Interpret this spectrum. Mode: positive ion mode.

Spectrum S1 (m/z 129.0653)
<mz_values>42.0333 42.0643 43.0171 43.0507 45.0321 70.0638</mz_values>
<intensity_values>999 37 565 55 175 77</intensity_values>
<ann>"C2H4N+" "" "C2H3O+" "" "" ""</ann>
ID: The ion is C5H9N2O2+. Estimated probability 0.99. It comes off at 17.6 min.

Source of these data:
Organism: Aspergillus section Flavi
Instrument: Agilent Quadrupole Time-of-Flight LC/MS
Medium: Czapek yeast agar (CYA)
Extract: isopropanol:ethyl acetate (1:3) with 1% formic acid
Time: 7 days
Material: agar culture plugs
Dataset: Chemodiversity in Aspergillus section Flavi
